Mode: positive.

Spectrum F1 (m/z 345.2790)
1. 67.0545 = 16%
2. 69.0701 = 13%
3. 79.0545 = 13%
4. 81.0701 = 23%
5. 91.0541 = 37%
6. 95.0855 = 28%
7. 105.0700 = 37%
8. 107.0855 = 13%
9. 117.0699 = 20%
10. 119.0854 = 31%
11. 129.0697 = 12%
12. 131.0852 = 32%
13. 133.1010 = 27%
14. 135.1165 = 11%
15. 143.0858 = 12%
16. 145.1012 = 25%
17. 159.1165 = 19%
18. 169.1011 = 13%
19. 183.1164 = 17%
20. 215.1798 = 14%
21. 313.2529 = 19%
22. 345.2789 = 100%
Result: Assigned ions: 131.0852 C10H11+, 119.0854 C9H11+, 105.0700 C8H9+, 91.0541 C7H7+. The ion is C23H37O2+. Eluted at 471 s.

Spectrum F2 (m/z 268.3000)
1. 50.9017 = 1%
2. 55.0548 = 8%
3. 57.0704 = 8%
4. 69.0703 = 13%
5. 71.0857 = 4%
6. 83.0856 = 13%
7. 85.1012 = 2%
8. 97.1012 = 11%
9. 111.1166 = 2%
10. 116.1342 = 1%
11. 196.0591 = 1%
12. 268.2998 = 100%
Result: The ion is C18H38N+. Eluted at 476 s.

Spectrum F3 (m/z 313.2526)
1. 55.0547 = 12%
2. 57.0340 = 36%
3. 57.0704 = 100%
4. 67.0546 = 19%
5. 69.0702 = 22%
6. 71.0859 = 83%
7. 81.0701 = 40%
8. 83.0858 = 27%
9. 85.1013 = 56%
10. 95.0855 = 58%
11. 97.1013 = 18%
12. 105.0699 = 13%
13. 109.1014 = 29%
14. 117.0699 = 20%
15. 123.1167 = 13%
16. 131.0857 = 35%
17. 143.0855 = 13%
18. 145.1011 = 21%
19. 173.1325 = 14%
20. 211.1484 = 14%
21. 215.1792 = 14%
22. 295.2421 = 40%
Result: Main product ions: 95.0855 C7H11+, 85.1013 C6H13+, 71.0859 C5H11+, 57.0704 C4H9+. Ion formula probably C22H33O+. Eluted at 480 s.

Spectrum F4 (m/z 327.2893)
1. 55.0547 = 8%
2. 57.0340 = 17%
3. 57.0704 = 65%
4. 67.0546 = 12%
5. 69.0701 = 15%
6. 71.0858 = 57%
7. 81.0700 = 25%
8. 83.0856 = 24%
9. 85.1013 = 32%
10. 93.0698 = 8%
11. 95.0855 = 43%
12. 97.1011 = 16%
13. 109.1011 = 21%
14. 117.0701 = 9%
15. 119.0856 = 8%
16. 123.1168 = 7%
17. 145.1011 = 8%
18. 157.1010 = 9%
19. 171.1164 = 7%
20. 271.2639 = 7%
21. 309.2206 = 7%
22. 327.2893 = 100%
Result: Assigned ions: 71.0858 C5H11+, 57.0704 C4H9+. The ion is C20H39O3+. Likely class: Glycerolipids. Eluted at 484 s.

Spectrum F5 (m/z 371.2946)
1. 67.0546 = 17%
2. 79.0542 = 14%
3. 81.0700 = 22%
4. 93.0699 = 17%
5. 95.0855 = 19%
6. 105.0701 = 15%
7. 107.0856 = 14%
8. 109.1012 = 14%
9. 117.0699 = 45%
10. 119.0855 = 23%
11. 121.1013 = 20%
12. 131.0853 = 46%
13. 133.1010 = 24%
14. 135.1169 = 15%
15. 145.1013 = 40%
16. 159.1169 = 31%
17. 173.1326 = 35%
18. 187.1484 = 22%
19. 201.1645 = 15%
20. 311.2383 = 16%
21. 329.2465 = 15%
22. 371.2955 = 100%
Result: Peaks explained: 173.1326 C13H17+, 159.1169 C12H15+, 145.1013 C11H13+, 133.1010 C10H13+, 131.0853 C10H11+, 117.0699 C9H9+. The ion is C25H39O2+. Eluted at 487 s.

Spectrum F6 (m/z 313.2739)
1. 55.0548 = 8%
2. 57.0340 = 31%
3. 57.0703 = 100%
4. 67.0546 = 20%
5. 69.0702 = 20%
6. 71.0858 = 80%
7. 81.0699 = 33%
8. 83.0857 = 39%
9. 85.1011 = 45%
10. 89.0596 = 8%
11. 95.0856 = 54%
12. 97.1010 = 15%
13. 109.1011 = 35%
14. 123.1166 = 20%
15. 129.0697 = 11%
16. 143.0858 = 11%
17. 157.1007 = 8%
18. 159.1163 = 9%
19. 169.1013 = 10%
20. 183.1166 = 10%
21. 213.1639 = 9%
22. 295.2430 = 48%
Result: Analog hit: MG 12:0 | [M+H-H2O]+ | delta +56.0626 | +C4H8. 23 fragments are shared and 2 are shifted. That gives C19H37O3+. Reads as C4H8 more (longer chain). The link is tentative. Eluted at 490 s.

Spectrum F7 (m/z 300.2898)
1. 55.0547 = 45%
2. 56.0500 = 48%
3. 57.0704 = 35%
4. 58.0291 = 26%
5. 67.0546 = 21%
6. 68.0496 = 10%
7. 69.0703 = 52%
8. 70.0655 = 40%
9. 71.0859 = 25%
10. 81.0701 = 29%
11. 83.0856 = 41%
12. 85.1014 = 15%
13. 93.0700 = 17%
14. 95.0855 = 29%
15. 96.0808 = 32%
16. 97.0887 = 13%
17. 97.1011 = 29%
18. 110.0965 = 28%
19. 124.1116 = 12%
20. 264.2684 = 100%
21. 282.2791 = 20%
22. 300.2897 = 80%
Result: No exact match. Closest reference: SPB 17:1;O2 ([M+H]+ 286.2741), shifted by +14.0157 (+CH2). (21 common, 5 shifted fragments) Likely C18H37NO2, observed as [M+H]+. Reads as one more CH2 (methylated form or homolog). Treat the relationship as a lead only. Eluted at 495 s.

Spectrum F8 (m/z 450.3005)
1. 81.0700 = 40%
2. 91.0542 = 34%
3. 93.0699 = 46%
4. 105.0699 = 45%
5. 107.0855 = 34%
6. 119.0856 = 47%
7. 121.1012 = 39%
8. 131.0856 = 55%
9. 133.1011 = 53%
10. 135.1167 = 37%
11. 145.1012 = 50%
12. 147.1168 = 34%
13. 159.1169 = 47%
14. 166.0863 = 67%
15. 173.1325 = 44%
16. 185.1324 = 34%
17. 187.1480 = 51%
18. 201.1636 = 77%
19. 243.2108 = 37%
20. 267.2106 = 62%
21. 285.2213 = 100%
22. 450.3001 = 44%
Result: The ion is C29H40NO3+. Eluted at 499 s.

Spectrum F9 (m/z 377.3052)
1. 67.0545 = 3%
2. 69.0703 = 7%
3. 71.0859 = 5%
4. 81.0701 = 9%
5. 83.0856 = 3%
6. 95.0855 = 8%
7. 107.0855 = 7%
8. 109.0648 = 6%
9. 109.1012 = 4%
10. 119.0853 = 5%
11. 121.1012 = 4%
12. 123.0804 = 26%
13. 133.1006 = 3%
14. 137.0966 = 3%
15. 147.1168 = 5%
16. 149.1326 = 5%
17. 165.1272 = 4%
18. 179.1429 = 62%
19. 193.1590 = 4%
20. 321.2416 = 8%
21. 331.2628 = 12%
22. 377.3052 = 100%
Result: Likely formula C24H40O3 ([M+H]+, ion C24H41O3+). Likely class: Fatty Acyls. Eluted at 499 s.
Chance of each structure for C24H40O3 [M+H]+: CCCCCc1oc(C=CCCCCCCCCC(=O)OCC)c(C)c1C (in silico) (0.16); none of these (0.84)

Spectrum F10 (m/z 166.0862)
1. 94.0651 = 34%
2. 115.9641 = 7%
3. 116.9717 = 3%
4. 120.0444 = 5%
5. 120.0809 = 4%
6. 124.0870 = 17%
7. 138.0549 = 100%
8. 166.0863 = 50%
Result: Neutral formula C9H11NO2 ([M+H]+); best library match benzocaine, SMILES c1(C(=O)OCC)ccc(N)cc1. The isomer Ethyl 3-aminobenzoate (CCOC(=O)c1cccc(N)c1) fits about as well. Class: Benzenoids / Benzene and substituted derivatives. May be an in-source fragment of F8. Eluted at 502 s.

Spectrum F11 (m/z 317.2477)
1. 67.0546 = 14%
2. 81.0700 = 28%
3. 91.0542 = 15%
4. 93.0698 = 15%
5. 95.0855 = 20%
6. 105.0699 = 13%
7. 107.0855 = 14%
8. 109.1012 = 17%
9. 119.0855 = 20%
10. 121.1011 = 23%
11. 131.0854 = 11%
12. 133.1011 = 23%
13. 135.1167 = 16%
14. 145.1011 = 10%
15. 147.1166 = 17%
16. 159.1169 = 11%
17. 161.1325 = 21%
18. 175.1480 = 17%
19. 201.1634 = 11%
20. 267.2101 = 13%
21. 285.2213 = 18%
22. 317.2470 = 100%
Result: Peaks explained: 161.1325 C12H17+, 133.1011 C10H13+, 121.1011 C9H13+, 119.0855 C9H11+, 95.0855 C7H11+, 81.0700 C6H9+. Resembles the [M+H]+ spectrum of FA 20:5 ethyl ester (m/z 331.2632); the precursor differs by -CH2. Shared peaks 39, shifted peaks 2. So [M+H]+ of C21H32O2. Most simply one CH2 fewer (demethylated form or lower homolog), position undetermined. Eluted at 504 s.

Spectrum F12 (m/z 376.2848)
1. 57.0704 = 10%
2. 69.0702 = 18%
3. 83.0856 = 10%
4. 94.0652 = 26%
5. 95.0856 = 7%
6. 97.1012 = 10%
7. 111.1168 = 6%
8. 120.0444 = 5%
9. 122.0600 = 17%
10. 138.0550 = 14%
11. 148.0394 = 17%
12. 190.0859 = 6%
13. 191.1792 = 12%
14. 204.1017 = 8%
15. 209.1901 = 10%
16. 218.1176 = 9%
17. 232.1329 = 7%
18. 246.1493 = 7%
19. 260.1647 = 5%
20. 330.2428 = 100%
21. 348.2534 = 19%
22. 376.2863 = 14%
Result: Peaks explained: 330.2428 C21H32NO2+, 94.0652 C6H8N+. The ion is C23H38NO3+. Eluted at 513 s.

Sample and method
Source given for the study: environmental samples
Instrument: Q Exactive
Study design: Environmental samples from many habitats (soil, sediment, water, plants, animals) contributed to the Earth Microbiome Project were profiled by untargeted LC-MS/MS. The design is a cross-habitat survey without a single intervention; blanks and QC mixes are included.
Method: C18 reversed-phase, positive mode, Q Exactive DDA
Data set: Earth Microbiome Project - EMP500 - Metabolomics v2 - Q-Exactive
